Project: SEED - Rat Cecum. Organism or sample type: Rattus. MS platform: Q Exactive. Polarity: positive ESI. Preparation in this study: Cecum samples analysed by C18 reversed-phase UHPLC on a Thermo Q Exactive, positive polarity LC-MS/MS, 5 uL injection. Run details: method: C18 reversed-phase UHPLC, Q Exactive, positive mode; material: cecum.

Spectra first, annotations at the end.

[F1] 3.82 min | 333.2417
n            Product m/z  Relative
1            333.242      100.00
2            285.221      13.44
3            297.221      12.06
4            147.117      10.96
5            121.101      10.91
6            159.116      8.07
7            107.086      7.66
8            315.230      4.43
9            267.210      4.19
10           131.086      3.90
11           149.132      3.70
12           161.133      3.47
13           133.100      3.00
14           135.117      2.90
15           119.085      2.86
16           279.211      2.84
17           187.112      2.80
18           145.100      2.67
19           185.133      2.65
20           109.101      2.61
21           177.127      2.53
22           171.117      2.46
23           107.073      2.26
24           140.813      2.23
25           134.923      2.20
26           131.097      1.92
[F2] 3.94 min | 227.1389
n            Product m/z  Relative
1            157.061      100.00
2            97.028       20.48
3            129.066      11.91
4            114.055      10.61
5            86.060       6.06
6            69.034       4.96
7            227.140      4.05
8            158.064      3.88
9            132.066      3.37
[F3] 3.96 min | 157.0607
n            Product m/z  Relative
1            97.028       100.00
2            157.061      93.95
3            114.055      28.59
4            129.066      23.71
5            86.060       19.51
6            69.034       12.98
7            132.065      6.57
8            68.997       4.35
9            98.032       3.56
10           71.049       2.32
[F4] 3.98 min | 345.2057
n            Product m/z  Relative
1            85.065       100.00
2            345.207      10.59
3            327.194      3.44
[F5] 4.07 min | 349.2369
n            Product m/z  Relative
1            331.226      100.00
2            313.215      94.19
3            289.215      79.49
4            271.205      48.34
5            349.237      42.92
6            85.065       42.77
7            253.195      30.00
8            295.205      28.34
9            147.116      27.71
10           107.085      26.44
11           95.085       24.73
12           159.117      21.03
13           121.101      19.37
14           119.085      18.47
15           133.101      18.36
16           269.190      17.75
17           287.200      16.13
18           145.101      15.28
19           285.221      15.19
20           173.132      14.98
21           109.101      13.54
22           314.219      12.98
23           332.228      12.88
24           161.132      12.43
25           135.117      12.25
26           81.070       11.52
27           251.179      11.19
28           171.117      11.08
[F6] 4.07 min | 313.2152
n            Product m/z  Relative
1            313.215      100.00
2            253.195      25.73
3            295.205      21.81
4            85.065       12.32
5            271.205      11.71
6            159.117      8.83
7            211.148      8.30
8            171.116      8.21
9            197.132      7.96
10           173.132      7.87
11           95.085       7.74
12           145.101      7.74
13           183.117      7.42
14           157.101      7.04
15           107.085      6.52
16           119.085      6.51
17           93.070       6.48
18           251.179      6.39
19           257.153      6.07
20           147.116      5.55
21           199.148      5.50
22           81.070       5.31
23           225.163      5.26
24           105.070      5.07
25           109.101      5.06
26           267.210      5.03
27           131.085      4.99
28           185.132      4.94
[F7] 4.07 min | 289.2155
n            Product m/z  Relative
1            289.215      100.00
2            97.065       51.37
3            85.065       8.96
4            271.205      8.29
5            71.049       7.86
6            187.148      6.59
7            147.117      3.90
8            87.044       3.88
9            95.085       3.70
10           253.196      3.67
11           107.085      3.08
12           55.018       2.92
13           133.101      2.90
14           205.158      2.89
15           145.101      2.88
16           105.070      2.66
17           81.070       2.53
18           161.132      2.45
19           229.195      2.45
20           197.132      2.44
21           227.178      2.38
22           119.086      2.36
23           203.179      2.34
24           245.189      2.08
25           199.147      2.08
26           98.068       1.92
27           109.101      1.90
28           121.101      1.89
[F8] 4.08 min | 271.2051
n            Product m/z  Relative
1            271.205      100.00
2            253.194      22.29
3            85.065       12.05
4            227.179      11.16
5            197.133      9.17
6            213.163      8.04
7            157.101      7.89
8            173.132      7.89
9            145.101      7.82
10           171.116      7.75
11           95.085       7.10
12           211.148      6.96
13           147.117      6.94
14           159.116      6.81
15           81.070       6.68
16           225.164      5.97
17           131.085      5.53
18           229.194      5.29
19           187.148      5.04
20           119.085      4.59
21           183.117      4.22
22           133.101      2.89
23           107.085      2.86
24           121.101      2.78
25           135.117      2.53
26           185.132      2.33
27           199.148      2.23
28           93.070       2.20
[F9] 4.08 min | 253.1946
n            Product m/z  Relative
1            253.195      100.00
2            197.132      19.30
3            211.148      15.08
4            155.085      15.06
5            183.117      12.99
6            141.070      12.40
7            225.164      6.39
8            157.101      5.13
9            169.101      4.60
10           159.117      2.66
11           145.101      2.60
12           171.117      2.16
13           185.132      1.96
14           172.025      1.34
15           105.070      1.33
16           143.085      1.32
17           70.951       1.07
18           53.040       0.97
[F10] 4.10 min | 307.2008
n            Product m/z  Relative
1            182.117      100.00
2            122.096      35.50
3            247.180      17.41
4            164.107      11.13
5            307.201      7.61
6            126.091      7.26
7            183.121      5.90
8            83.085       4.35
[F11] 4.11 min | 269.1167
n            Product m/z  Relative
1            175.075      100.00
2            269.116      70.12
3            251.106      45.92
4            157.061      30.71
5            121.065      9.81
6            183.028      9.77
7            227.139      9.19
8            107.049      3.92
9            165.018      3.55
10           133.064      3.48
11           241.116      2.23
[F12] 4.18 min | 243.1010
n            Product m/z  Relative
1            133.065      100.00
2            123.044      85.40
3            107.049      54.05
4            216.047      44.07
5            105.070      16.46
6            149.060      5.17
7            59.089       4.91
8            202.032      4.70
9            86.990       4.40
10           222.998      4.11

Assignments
F1 (333.2417): The ion is C21H33O3+. Likely class: Steroids and steroid derivatives.
Assigned peaks: 107.086 = C8H11+; 109.101 = C8H13+; 119.085 = C9H11+; 121.101 = C9H13+; 131.086 = C10H11+; 133.100 = C10H13+; 135.117 = C10H15+ (C11H18O3 lost); 145.100 = C11H13+ (C10H20O3 lost); 147.117 = C11H15+ (C10H18O3 lost); 149.132 = C11H17+ (C10H16O3 lost); 159.116 = C12H15+ (C9H18O3 lost); 161.133 = C12H17+ (C9H16O3 lost); 171.117 = C13H15+ (C8H18O3 lost); 177.127 = C12H17O+ (C9H16O2 lost); 185.133 = C14H17+ (C7H16O3 lost); 187.112 = C13H15O+ (C8H18O2 lost); 267.210 = C20H27+ (CH6O3 lost); 279.211 = C21H27+ (3 H2O lost); 285.221 = C20H29O+ (CH4O2 lost); 297.221 = C21H29O+ (2 H2O lost); 315.230 = C21H31O2+ (H2O lost); 333.242 = C21H33O3+ precursor
F2 (227.1389): Ion C11H19N2O3+, likely [M+H]+ of C11H18N2O3; structure open. Likely class: Azolidines.
Chance of each structure for C11H18N2O3 [M+H]+: pentobarbital, CCCC(C)C1(CC)C(=O)NC(=O)NC1=O: 0.30; 5-ethyl-5-pentan-3-yl-1,3-diazinane-2,4,6-trione, CCC(CC)C1(CC)C(=O)NC(=O)NC1=O: 0.06; Amobarbital, CCC1(CCC(C)C)C(=O)N=C(O)NC1=O: 0.06; 5-ethyl-1-pentan-2-yl-1,3-diazinane-2,4,6-trione, CCCC(C)N1C(=O)NC(=O)C(CC)C1=O: 0.05; something else: 0.53
Assigned peaks: 69.034 = C4H5O+ (C7H14N2O2 lost); 86.060 = C4H8NO+ (C7H11NO2 lost); 97.028 = C5H5O2+ (C6H14N2O lost); 114.055 = C5H8NO2+ (C6H11NO lost); 129.066 = C5H9N2O2+ (C6H10O lost); 157.061 = C6H9N2O3+ (C5H10 lost); 227.140 = C11H19N2O3+ precursor
F3 (157.0607): The ion is C6H9N2O3+. May be an in-source fragment.
Assigned peaks: 68.997 = C3HO2+ (C3H8N2O lost); 69.034 = C4H5O+ (C2H4N2O2 lost); 86.060 = C4H8NO+ (C2HNO2 lost); 97.028 = C5H5O2+ (CH4N2O lost); 114.055 = C5H8NO2+ (HNCO lost); 129.066 = C5H9N2O2+ (CO lost); 157.061 = C6H9N2O3+ precursor
F4 (345.2057): The ion is C21H29O4+.
Assigned peaks: 85.065 = C5H9O+; 345.207 = C21H29O4+ precursor
F5 (349.2369): Ion C21H33O4+, likely [M+H]+ of C21H32O4; structure open.
Chance of each structure for C21H32O4 [M+H]+: CC(=O)C1(O)CCC2C3CCC4CC(O)CCC4(C)C3C(=O)CC21C: 0.35; CC(=O)C1CCC2C3CCC4CC(O)C(O)CC4(C)C3C(=O)CC12C: 0.09; Alfadolone, CC12CC(=O)C3C(CCC4CC(O)CCC43C)C1CCC2C(=O)CO: 0.08; CC(=O)C1CCC2C3CCC4CC(=O)C(O)(O)CC4(C)C3CCC12C: 0.04; CC(=O)C1CCC2C3CCC4CC5(O)CCC4(C)C3(O5)C(O)CC12C: 0.03; something else: 0.41
Assigned peaks: 81.070 = C6H9+; 85.065 = C5H9O+; 95.085 = C7H11+; 107.085 = C8H11+; 109.101 = C8H13+; 119.085 = C9H11+; 121.101 = C9H13+; 133.101 = C10H13+; 135.117 = C10H15+; 145.101 = C11H13+; 147.116 = C11H15+; 159.117 = C12H15+ (C9H18O4 lost); 161.132 = C12H17+ (C9H16O4 lost); 171.117 = C13H15+ (C8H18O4 lost); 173.132 = C13H17+ (C8H16O4 lost); 251.179 = C19H23+ (C2H10O4 lost); 253.195 = C19H25+ (C2H8O4 lost); 269.190 = C19H25O+ (C2H8O3 lost); 271.205 = C19H27O+ (C2H6O3 lost); 285.221 = C20H29O+ (CH2O2 + H2O lost); 287.200 = C19H27O2+ (C2H6O2 lost); 289.215 = C19H29O2+ (C2H4O2 lost); 295.205 = C21H27O+ (3 H2O lost); 313.215 = C21H29O2+ (2 H2O lost); 331.226 = C21H31O3+ (H2O lost); 349.237 = C21H33O4+ precursor
F6 (313.2152): The ion is C21H29O2+.
Assigned peaks: 81.070 = C6H9+; 85.065 = C5H9O+; 93.070 = C7H9+; 95.085 = C7H11+; 105.070 = C8H9+; 107.085 = C8H11+; 109.101 = C8H13+; 119.085 = C9H11+ (C12H18O2 lost); 131.085 = C10H11+ (C11H18O2 lost); 145.101 = C11H13+ (C10H16O2 lost); 147.116 = C11H15+ (C10H14O2 lost); 157.101 = C12H13+ (C9H16O2 lost); 159.117 = C12H15+ (C9H14O2 lost); 171.116 = C13H15+ (C8H14O2 lost); 173.132 = C13H17+ (C8H12O2 lost); 183.117 = C14H15+ (C7H14O2 lost); 185.132 = C14H17+ (C7H12O2 lost); 197.132 = C15H17+ (C6H12O2 lost); 199.148 = C15H19+ (C6H10O2 lost); 211.148 = C16H19+ (C5H10O2 lost); 225.163 = C17H21+ (C4H8O2 lost); 251.179 = C19H23+ (C2H6O2 lost); 253.195 = C19H25+ (C2H4O2 lost); 257.153 = C17H21O2+ (C4H8 lost); 267.210 = C20H27+ (CH2O2 lost); 271.205 = C19H27O+ (C2H2O lost); 295.205 = C21H27O+ (H2O lost); 313.215 = C21H29O2+ precursor
F7 (289.2155): The ion is C19H29O2+.
Assigned peaks: 55.018 = C3H3O+; 71.049 = C4H7O+; 81.070 = C6H9+; 85.065 = C5H9O+; 87.044 = C4H7O2+; 95.085 = C7H11+ (C12H18O2 lost); 97.065 = C6H9O+ (C13H20O lost); 105.070 = C8H9+ (C11H20O2 lost); 107.085 = C8H11+ (C11H18O2 lost); 119.086 = C9H11+ (C10H18O2 lost); 133.101 = C10H13+ (C9H16O2 lost); 145.101 = C11H13+ (C8H16O2 lost); 147.117 = C11H15+ (C8H14O2 lost); 161.132 = C12H17+ (C7H12O2 lost); 187.148 = C14H19+ (C5H10O2 lost); 199.147 = C15H19+ (C4H10O2 lost); 203.179 = C15H23+ (C4H6O2 lost); 205.158 = C14H21O+ (C5H8O lost); 229.195 = C17H25+ (C2H4O2 lost); 245.189 = C17H25O+ (C2H4O lost); 253.196 = C19H25+ (2 H2O lost); 271.205 = C19H27O+ (H2O lost); 289.215 = C19H29O2+ precursor
F8 (271.2051): The ion is C19H27O+.
Assigned peaks: 81.070 = C6H9+ (C13H18O lost); 85.065 = C5H9O+ (C14H18 lost); 93.070 = C7H9+ (C12H18O lost); 95.085 = C7H11+ (C12H16O lost); 107.085 = C8H11+ (C11H16O lost); 119.085 = C9H11+ (C10H16O lost); 121.101 = C9H13+ (C10H14O lost); 131.085 = C10H11+ (C9H16O lost); 133.101 = C10H13+ (C9H14O lost); 135.117 = C10H15+ (C9H12O lost); 145.101 = C11H13+ (C8H14O lost); 147.117 = C11H15+ (C8H12O lost); 157.101 = C12H13+ (C7H14O lost); 159.116 = C12H15+ (C7H12O lost); 171.116 = C13H15+ (C6H12O lost); 173.132 = C13H17+ (C6H10O lost); 183.117 = C14H15+ (C5H12O lost); 185.132 = C14H17+ (C5H10O lost); 187.148 = C14H19+ (C5H8O lost); 197.133 = C15H17+ (C4H10O lost); 199.148 = C15H19+ (C4H8O lost); 211.148 = C16H19+ (C3H8O lost); 213.163 = C16H21+ (C3H6O lost); 225.164 = C17H21+ (C2H6O lost); 227.179 = C17H23+ (C2H4O lost); 229.194 = C17H25+ (C2H2O lost); 253.194 = C19H25+ (H2O lost); 271.205 = C19H27O+ precursor
F9 (253.1946): The ion is C19H25+.
Assigned peaks: 105.070 = C8H9+ (C11H16 lost); 141.070 = C11H9+ (C8H16 lost); 143.085 = C11H11+ (C8H14 lost); 145.101 = C11H13+ (C8H12 lost); 155.085 = C12H11+ (C7H14 lost); 157.101 = C12H13+ (C7H12 lost); 159.117 = C12H15+ (C7H10 lost); 169.101 = C13H13+ (C6H12 lost); 171.117 = C13H15+ (C6H10 lost); 183.117 = C14H15+ (C5H10 lost); 185.132 = C14H17+ (C5H8 lost); 197.132 = C15H17+ (C4H8 lost); 211.148 = C16H19+ (C3H6 lost); 225.164 = C17H21+ (C2H4 lost); 253.195 = C19H25+ precursor
F10 (307.2008): Ion formula probably C17H27N2O3+.
Assigned peaks: 83.085 = C6H11+; 122.096 = C8H12N+ (C9H15NO3 lost); 126.091 = C7H12NO+ (C10H15NO2 lost); 164.107 = C10H14NO+ (C7H13NO2 lost); 182.117 = C10H16NO2+ (C7H11NO lost); 247.180 = C15H23N2O+ (C2H4O2 lost); 307.201 = C17H27N2O3+ precursor
F11 (269.1167): The ion is C17H17O3+.
Chance of each structure for C17H18O4 [M+H-H2O]+: Diphenolic acid, CC(CCC(=O)O)(c1ccc(O)cc1)c1ccc(O)cc1: 0.30; something else: 0.70
Assigned peaks: 121.065 = C8H9O+ (C9H8O2 lost); 175.075 = C11H11O2+ (C6H6O lost); 251.106 = C17H15O2+ (H2O lost); 269.116 = C17H17O3+ precursor
F12 (243.1010): Equol, C15H14O3, [M+H]+, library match (level 2). SMILES Oc1ccc(C2COc3cc(O)ccc3C2)cc1.
Assigned peaks: 105.070 = C8H9+ (C7H6O3 lost); 107.049 = C7H7O+ hydroxybenzyl; 123.044 = C7H7O2+ (C8H8O lost); 133.065 = C9H9O+ (C6H6O2 lost); 149.060 = C9H9O2+ (piece *C1COc2cc(O)ccc2C1)
